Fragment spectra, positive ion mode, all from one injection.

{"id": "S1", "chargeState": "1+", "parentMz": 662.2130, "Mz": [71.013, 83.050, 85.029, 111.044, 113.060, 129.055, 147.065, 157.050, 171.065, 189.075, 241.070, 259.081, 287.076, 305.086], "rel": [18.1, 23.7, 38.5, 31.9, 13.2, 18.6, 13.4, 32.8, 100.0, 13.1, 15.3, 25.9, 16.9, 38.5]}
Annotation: Ion C24H40NO20+, likely [M+NH4]+ of C24H36O20; structure open. Class: Organooxygen compounds. RT = 2.2 min

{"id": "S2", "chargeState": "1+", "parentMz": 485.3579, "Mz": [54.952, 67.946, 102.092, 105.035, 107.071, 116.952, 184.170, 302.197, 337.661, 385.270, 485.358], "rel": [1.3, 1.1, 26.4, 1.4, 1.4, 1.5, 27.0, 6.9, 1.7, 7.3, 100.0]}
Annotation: Ion C26H49N2O6+, likely [M+H]+ of C26H48N2O6; structure open. Class: Piperidines. RT = 2.6 min.
Candidates for C26H48N2O6 [M+H]+, with the chance of each: 0.49 CC1(C)CC(OC(=O)CCC(=O)OC2CC(C)(C)N(CCO)C(C)(C)C2)CC(C)(C)N1CCO; 0.05 CCON1C(C)(C)CC(OC(=O)CCC(=O)OC2CC(C)(C)N(OCC)C(C)(C)C2)CC1(C)C; 0.46 other

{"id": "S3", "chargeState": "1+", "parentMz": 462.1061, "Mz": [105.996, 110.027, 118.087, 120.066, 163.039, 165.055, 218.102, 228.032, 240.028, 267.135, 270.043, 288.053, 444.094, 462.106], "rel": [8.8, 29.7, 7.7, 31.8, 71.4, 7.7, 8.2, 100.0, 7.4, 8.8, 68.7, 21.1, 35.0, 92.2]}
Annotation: Ion C18H24NO11S+, likely [M+H]+ of C18H23NO11S; structure open. RT = 2.0 min

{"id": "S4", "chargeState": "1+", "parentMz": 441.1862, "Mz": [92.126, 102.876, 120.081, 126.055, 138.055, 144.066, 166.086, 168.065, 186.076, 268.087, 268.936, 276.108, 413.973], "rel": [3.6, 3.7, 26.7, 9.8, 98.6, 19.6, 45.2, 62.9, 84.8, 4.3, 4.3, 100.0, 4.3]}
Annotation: Ion C20H29N2O9+, likely [M+H]+ of C20H28N2O9; structure open. RT = 2.6 min

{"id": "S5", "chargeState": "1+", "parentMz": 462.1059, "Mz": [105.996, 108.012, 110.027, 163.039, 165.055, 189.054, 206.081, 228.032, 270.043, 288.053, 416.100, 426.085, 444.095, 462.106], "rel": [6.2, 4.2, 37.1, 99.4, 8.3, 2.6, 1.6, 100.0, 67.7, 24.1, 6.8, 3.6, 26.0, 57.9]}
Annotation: Composition C18H24NO11S+; not identified further. RT = 2.8 min

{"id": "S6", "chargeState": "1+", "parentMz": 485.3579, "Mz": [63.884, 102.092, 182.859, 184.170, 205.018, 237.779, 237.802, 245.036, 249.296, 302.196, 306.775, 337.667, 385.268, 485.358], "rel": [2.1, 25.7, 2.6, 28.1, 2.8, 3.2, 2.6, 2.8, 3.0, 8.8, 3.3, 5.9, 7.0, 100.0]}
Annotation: Ion C26H49N2O6+, likely [M+H]+ of C26H48N2O6; structure open. RT = 2.7 min.
Candidates for C26H48N2O6 [M+H]+, with the chance of each: 0.49 CC1(C)CC(OC(=O)CCC(=O)OC2CC(C)(C)N(CCO)C(C)(C)C2)CC(C)(C)N1CCO; 0.05 CCON1C(C)(C)CC(OC(=O)CCC(=O)OC2CC(C)(C)N(OCC)C(C)(C)C2)CC1(C)C; 0.46 other

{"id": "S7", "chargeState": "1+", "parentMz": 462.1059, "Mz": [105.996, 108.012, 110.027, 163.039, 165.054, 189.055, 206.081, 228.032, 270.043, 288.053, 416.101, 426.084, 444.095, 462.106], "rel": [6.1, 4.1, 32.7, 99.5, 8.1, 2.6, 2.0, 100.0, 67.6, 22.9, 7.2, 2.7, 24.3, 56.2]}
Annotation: Composition C18H24NO11S+; not identified further. RT = 2.8 min

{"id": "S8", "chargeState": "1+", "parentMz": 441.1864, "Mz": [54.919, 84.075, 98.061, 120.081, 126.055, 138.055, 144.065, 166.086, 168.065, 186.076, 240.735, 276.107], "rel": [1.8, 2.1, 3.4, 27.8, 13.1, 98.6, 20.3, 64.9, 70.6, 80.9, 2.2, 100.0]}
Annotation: Ion C20H29N2O9+, likely [M+H]+ of C20H28N2O9; structure open. RT = 2.6 min

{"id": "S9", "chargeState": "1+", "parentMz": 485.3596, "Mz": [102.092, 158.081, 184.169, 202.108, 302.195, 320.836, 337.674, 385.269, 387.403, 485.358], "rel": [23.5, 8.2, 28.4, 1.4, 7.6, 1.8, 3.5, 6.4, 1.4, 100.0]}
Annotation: Ion C26H49N2O6+, likely [M+H]+ of C26H48N2O6; structure open. Class: Piperidines. RT = 2.5 min.
Candidates for C26H48N2O6 [M+H]+, with the chance of each: 0.49 CC1(C)CC(OC(=O)CCC(=O)OC2CC(C)(C)N(CCO)C(C)(C)C2)CC(C)(C)N1CCO; 0.05 CCON1C(C)(C)CC(OC(=O)CCC(=O)OC2CC(C)(C)N(OCC)C(C)(C)C2)CC1(C)C; 0.46 other

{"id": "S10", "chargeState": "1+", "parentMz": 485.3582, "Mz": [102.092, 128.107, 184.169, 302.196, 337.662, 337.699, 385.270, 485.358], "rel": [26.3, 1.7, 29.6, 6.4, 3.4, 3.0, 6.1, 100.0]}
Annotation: Ion C26H49N2O6+, likely [M+H]+ of C26H48N2O6; structure open. Class: Piperidines. RT = 2.5 min.
Candidates for C26H48N2O6 [M+H]+, with the chance of each: 0.49 CC1(C)CC(OC(=O)CCC(=O)OC2CC(C)(C)N(CCO)C(C)(C)C2)CC(C)(C)N1CCO; 0.05 CCON1C(C)(C)CC(OC(=O)CCC(=O)OC2CC(C)(C)N(OCC)C(C)(C)C2)CC1(C)C; 0.46 other

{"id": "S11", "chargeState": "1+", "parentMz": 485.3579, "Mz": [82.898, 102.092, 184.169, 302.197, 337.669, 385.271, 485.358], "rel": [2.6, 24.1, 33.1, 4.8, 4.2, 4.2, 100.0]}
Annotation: Ion C26H49N2O6+, likely [M+H]+ of C26H48N2O6; structure open. Class: Piperidines. RT = 2.6 min.
Candidates for C26H48N2O6 [M+H]+, with the chance of each: 0.49 CC1(C)CC(OC(=O)CCC(=O)OC2CC(C)(C)N(CCO)C(C)(C)C2)CC(C)(C)N1CCO; 0.05 CCON1C(C)(C)CC(OC(=O)CCC(=O)OC2CC(C)(C)N(OCC)C(C)(C)C2)CC1(C)C; 0.46 other

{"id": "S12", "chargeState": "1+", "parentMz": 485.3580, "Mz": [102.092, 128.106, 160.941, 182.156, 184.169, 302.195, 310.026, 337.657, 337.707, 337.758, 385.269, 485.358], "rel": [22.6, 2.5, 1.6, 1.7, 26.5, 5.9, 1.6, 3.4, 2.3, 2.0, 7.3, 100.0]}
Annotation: Ion C26H49N2O6+, likely [M+H]+ of C26H48N2O6; structure open. Class: Piperidines. RT = 2.6 min.
Candidates for C26H48N2O6 [M+H]+, with the chance of each: 0.49 CC1(C)CC(OC(=O)CCC(=O)OC2CC(C)(C)N(CCO)C(C)(C)C2)CC(C)(C)N1CCO; 0.05 CCON1C(C)(C)CC(OC(=O)CCC(=O)OC2CC(C)(C)N(OCC)C(C)(C)C2)CC1(C)C; 0.46 other

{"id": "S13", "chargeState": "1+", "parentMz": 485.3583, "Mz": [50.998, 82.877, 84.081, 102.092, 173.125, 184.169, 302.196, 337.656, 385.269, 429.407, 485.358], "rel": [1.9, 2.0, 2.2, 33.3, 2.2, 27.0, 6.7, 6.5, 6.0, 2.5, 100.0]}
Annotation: Ion C26H49N2O6+, likely [M+H]+ of C26H48N2O6; structure open. Class: Piperidines. RT = 2.5 min.
Candidates for C26H48N2O6 [M+H]+, with the chance of each: 0.49 CC1(C)CC(OC(=O)CCC(=O)OC2CC(C)(C)N(CCO)C(C)(C)C2)CC(C)(C)N1CCO; 0.05 CCON1C(C)(C)CC(OC(=O)CCC(=O)OC2CC(C)(C)N(OCC)C(C)(C)C2)CC1(C)C; 0.46 other

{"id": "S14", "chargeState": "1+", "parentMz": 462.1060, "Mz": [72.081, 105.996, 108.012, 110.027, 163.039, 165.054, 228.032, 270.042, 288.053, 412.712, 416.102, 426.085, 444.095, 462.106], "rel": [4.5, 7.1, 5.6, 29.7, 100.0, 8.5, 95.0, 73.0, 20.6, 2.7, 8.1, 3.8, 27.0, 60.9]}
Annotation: Ion C18H24NO11S+, likely [M+H]+ of C18H23NO11S; structure open. RT = 2.7 min

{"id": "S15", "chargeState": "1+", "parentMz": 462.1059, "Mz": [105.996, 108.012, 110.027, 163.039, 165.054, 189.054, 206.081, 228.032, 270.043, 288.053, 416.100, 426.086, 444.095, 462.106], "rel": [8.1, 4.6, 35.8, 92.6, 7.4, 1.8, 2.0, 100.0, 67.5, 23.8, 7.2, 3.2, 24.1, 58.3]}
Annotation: Composition C18H24NO11S+; not identified further. RT = 2.8 min

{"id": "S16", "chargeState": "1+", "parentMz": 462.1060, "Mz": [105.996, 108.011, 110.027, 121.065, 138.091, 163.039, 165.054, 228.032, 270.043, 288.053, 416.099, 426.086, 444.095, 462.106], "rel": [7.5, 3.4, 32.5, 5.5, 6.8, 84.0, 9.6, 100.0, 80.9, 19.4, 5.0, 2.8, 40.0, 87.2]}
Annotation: Composition C18H24NO11S+; not identified further. RT = 2.0 min

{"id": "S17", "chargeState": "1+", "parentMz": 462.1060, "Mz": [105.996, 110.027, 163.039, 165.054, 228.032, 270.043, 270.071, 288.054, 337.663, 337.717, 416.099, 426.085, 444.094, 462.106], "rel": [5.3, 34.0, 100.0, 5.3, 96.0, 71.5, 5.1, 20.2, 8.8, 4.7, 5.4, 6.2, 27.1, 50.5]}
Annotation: Ion C18H24NO11S+, likely [M+H]+ of C18H23NO11S; structure open. RT = 2.7 min

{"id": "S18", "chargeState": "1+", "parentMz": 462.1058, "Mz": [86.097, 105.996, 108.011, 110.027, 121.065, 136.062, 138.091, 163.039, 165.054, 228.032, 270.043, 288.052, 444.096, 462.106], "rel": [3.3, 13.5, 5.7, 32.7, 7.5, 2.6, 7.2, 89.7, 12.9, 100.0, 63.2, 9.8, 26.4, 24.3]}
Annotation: Composition C18H24NO11S+; not identified further. RT = 2.3 min

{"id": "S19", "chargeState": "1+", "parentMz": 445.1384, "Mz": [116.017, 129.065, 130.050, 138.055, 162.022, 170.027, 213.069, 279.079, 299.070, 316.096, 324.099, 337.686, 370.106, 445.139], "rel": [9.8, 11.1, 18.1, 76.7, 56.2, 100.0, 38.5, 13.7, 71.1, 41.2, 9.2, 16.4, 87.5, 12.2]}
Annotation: Ion C17H25N4O8S+, likely [M+H]+ of C17H24N4O8S; structure open. Class: Carboxylic acids and derivatives. RT = 2.8 min.
Candidates for C17H24N4O8S [M+H]+, with the chance of each: 0.15 NC(CCC(=O)NC(CSCCCN1C(=O)C=CC1=O)C(=O)NCC(=O)O)C(=O)O (in silico); 0.03 CC1=CC(=O)N(CCSCC(NC(=O)CCC(N)C(=O)O)C(=O)NCC(=O)O)C1=O (in silico); 0.82 other

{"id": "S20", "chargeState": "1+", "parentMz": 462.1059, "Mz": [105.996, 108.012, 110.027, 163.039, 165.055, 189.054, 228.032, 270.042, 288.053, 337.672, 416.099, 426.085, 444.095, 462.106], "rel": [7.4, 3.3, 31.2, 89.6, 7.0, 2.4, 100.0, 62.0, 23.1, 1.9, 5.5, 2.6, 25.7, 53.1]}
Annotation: Composition C18H24NO11S+; not identified further. RT = 2.8 min

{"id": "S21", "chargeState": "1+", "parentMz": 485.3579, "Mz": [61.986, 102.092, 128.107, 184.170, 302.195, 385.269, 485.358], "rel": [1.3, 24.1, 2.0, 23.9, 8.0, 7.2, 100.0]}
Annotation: Ion C26H49N2O6+, likely [M+H]+ of C26H48N2O6; structure open. Class: Piperidines. RT = 2.6 min.
Candidates for C26H48N2O6 [M+H]+, with the chance of each: 0.49 CC1(C)CC(OC(=O)CCC(=O)OC2CC(C)(C)N(CCO)C(C)(C)C2)CC(C)(C)N1CCO; 0.05 CCON1C(C)(C)CC(OC(=O)CCC(=O)OC2CC(C)(C)N(OCC)C(C)(C)C2)CC1(C)C; 0.46 other

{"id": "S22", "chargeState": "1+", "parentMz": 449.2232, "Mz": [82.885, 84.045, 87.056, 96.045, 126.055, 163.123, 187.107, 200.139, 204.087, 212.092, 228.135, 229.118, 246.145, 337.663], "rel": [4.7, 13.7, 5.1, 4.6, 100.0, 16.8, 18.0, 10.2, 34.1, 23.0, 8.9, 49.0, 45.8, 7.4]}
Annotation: Composition C18H33N4O9+; not identified further. RT = 2.6 min

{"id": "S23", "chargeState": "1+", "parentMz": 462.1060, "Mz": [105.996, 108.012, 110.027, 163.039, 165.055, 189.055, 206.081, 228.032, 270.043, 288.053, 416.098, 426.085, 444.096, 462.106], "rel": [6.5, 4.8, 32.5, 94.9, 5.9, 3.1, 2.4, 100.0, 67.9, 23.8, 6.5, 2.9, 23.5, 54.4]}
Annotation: Composition C18H24NO11S+; not identified further. RT = 2.7 min

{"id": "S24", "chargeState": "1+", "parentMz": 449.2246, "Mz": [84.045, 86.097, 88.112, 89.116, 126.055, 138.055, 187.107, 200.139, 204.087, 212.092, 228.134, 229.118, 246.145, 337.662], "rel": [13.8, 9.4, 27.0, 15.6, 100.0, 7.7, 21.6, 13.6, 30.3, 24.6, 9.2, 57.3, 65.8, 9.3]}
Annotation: Composition C18H33N4O9+; not identified further. RT = 2.5 min

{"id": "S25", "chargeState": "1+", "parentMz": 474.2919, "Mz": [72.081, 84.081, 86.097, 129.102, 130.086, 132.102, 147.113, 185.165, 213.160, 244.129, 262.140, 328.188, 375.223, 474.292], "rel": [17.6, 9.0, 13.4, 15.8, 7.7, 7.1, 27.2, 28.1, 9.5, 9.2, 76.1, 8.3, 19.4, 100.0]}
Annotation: Ion C21H40N5O7+, likely [M+H]+ of C21H39N5O7; structure open. Class: Polypeptides. RT = 2.3 min

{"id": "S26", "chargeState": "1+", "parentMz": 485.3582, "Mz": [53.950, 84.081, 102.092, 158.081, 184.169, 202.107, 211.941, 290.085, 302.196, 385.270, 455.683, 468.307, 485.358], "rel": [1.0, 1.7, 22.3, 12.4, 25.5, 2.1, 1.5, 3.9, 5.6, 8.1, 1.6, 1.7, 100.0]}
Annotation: Ion C26H49N2O6+, likely [M+H]+ of C26H48N2O6; structure open. RT = 2.5 min.
Candidates for C26H48N2O6 [M+H]+, with the chance of each: 0.49 CC1(C)CC(OC(=O)CCC(=O)OC2CC(C)(C)N(CCO)C(C)(C)C2)CC(C)(C)N1CCO; 0.05 CCON1C(C)(C)CC(OC(=O)CCC(=O)OC2CC(C)(C)N(OCC)C(C)(C)C2)CC1(C)C; 0.46 other

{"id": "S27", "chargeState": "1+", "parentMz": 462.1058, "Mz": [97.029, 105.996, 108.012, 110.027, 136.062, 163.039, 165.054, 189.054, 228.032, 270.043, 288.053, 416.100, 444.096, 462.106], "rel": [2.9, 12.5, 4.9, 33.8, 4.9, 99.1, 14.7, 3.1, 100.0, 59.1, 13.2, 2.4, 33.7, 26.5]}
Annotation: Composition C18H24NO11S+; not identified further. RT = 2.3 min

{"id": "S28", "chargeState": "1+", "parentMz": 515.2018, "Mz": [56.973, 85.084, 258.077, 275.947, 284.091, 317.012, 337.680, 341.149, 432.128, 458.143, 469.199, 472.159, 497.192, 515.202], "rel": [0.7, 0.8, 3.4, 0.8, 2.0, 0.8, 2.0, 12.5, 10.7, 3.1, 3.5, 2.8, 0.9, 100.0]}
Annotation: Formula only (level 4): C26H30N2O9, [M+H]+. RT = 2.2 min

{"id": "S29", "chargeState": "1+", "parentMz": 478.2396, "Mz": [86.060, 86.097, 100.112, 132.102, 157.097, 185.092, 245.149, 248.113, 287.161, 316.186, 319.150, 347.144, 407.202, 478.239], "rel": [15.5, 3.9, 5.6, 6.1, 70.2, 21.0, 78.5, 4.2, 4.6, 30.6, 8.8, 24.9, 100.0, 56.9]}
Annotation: Ion C20H36N3O10+, likely [M+H]+ of C20H35N3O10; structure open. Class: Carboxylic acids and derivatives. RT = 2.3 min

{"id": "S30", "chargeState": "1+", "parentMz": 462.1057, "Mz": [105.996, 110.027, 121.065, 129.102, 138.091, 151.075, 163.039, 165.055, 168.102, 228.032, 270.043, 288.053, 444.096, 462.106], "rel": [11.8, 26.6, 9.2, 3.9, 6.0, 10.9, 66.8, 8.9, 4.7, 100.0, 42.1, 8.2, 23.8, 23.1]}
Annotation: Ion C18H24NO11S+, likely [M+H]+ of C18H23NO11S; structure open. RT = 2.3 min

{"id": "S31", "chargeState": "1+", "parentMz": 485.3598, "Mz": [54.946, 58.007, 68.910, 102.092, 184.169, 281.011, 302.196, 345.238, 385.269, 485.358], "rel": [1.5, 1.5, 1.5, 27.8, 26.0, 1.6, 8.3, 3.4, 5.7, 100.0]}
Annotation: Ion C26H49N2O6+, likely [M+H]+ of C26H48N2O6; structure open. Class: Piperidines. RT = 2.6 min.
Candidates for C26H48N2O6 [M+H]+, with the chance of each: 0.49 CC1(C)CC(OC(=O)CCC(=O)OC2CC(C)(C)N(CCO)C(C)(C)C2)CC(C)(C)N1CCO; 0.05 CCON1C(C)(C)CC(OC(=O)CCC(=O)OC2CC(C)(C)N(OCC)C(C)(C)C2)CC1(C)C; 0.46 other

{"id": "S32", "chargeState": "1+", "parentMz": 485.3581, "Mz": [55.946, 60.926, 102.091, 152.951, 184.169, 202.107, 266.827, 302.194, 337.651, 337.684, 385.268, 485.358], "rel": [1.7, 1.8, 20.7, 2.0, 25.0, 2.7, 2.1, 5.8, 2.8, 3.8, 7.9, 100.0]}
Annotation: Ion C26H49N2O6+, likely [M+H]+ of C26H48N2O6; structure open. Class: Piperidines. RT = 2.6 min.
Candidates for C26H48N2O6 [M+H]+, with the chance of each: 0.49 CC1(C)CC(OC(=O)CCC(=O)OC2CC(C)(C)N(CCO)C(C)(C)C2)CC(C)(C)N1CCO; 0.05 CCON1C(C)(C)CC(OC(=O)CCC(=O)OC2CC(C)(C)N(OCC)C(C)(C)C2)CC1(C)C; 0.46 other

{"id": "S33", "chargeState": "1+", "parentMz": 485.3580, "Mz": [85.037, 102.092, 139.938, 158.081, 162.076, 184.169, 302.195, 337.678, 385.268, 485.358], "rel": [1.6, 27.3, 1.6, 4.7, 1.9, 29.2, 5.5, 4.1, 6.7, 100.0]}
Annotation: Ion C26H49N2O6+, likely [M+H]+ of C26H48N2O6; structure open. Class: Piperidines. RT = 2.5 min.
Candidates for C26H48N2O6 [M+H]+, with the chance of each: 0.49 CC1(C)CC(OC(=O)CCC(=O)OC2CC(C)(C)N(CCO)C(C)(C)C2)CC(C)(C)N1CCO; 0.05 CCON1C(C)(C)CC(OC(=O)CCC(=O)OC2CC(C)(C)N(OCC)C(C)(C)C2)CC1(C)C; 0.46 other

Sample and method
Species named by the depositors: Viridiplantae
Mass spectrometer: Orbitrap Fusion
Study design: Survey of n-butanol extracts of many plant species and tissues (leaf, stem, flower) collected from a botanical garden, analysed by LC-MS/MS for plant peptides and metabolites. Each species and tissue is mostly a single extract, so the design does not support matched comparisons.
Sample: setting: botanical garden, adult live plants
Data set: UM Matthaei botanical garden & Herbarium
